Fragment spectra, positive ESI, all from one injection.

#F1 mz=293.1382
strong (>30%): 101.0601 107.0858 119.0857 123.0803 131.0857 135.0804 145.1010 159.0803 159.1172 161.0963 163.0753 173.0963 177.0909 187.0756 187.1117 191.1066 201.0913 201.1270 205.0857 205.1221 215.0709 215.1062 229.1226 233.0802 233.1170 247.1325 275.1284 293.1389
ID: Ion formula C16H21O5+; adduct and structure open. Confidence 1.00. Retention time: 5.5 min.
Peak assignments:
293.1389: C16H21O5+ precursor
275.1284: C16H19O4+
247.1325: C15H19O3+
233.1170: C14H17O3+
229.1226: C15H17O2+
215.0709: C13H11O3+
205.1221: C13H17O2+
205.0857: C12H13O3+
201.1270: C14H17O+
201.0913: C13H13O2+
191.1066: C12H15O2+
187.1117: C13H15O+
187.0756: C12H11O2+
177.0909: C11H13O2+
173.0963: C12H13O+
163.0753: C10H11O2+
161.0963: C11H13O+
159.1172: C12H15+
159.0803: C11H11O+
145.1010: C11H13+
135.0804: C9H11O+
131.0857: C10H11+
123.0803: C8H11O+
119.0857: C9H11+
107.0858: C8H11+
101.0601: C5H9O2+

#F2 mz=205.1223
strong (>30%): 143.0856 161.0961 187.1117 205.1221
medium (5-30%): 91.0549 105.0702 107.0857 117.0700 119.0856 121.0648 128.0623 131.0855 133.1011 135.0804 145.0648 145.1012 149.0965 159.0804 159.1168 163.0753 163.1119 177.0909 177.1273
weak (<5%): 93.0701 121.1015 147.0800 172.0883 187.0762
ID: Ion formula C13H17O2+; adduct and structure open. Confidence 1.00. Retention time: 5.5 min.
Peak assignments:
205.1221: C13H17O2+ precursor
187.1117: C13H15O+
177.1273: C12H17O+
177.0909: C11H13O2+
163.1119: C11H15O+
163.0753: C10H11O2+
161.0961: C11H13O+
159.1168: C12H15+
159.0804: C11H11O+
149.0965: C10H13O+
147.0800: C10H11O+
145.1012: C11H13+
145.0648: C10H9O+
143.0856: C11H11+
135.0804: C9H11O+
133.1011: C10H13+
131.0855: C10H11+
121.1015: C9H13+
121.0648: C8H9O+
119.0856: C9H11+
117.0700: C9H9+
107.0857: C8H11+
105.0702: C8H9+
93.0701: C7H9+
91.0549: C7H7+

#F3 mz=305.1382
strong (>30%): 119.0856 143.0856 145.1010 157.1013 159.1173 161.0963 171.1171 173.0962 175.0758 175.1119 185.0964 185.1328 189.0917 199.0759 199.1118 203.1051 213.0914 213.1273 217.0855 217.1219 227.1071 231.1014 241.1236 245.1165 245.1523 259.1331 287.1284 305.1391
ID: Ion formula C17H21O5+; adduct and structure open. Confidence 1.00. Retention time: 5.6 min.
Peak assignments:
305.1391: C17H21O5+ precursor
287.1284: C17H19O4+
259.1331: C16H19O3+
241.1236: C16H17O2+
231.1014: C14H15O3+
227.1071: C15H15O2+
217.0855: C13H13O3+
213.1273: C15H17O+
213.0914: C14H13O2+
199.1118: C14H15O+
199.0759: C13H11O2+
189.0917: C12H13O2+
185.1328: C14H17+
185.0964: C13H13O+
175.1119: C12H15O+
175.0758: C11H11O2+
173.0962: C12H13O+
171.1171: C13H15+
161.0963: C11H13O+
159.1173: C12H15+
157.1013: C12H13+
145.1010: C11H13+
143.0856: C11H11+
119.0856: C9H11+

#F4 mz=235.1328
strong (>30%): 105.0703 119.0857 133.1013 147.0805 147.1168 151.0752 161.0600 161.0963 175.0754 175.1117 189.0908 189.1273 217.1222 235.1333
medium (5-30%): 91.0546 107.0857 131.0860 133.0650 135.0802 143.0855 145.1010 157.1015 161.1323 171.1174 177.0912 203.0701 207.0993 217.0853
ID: Ion formula C14H19O3+; adduct and structure open. Confidence 1.00. Retention time: 5.6 min.
Peak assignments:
235.1333: C14H19O3+ precursor
217.1222: C14H17O2+
189.1273: C13H17O+
189.0908: C12H13O2+
177.0912: C11H13O2+
175.1117: C12H15O+
175.0754: C11H11O2+
171.1174: C13H15+
161.1323: C12H17+
161.0963: C11H13O+
161.0600: C10H9O2+
157.1015: C12H13+
151.0752: C9H11O2+
147.1168: C11H15+
147.0805: C10H11O+
145.1010: C11H13+
143.0855: C11H11+
135.0802: C9H11O+
133.1013: C10H13+
133.0650: C9H9O+
131.0860: C10H11+
119.0857: C9H11+
107.0857: C8H11+
105.0703: C8H9+
91.0546: C7H7+

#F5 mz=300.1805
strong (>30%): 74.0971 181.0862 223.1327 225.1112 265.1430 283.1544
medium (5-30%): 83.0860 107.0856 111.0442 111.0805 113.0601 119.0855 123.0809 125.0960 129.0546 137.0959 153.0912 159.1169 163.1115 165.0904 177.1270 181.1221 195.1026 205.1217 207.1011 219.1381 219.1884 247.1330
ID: Ion formula C15H26NO5+; adduct and structure open. Confidence 1.00. Retention time: 5.7 min.
Peak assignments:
283.1544: C15H23O5+
247.1330: C15H19O3+
223.1327: C13H19O3+
219.1381: C14H19O2+
207.1011: C12H15O3+
195.1026: C11H15O3+
181.1221: C11H17O2+
181.0862: C10H13O3+
177.1270: C12H17O+
163.1115: C11H15O+
159.1169: C12H15+
153.0912: C9H13O2+
137.0959: C9H13O+
129.0546: C6H9O3+
125.0960: C8H13O+
123.0809: C8H11O+
119.0855: C9H11+
113.0601: C6H9O2+
111.0805: C7H11O+
111.0442: C6H7O2+
107.0856: C8H11+
83.0860: C6H11+

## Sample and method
Source given for the study: environmental samples
Mass spectrometer: Q Exactive HF
Preparation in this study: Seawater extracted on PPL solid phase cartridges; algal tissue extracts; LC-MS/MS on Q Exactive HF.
This injection: material: seawater dissolved organic matter; extract: PPL solid phase extraction; setting: kelp forest site 2; water position: Benthos
Dataset: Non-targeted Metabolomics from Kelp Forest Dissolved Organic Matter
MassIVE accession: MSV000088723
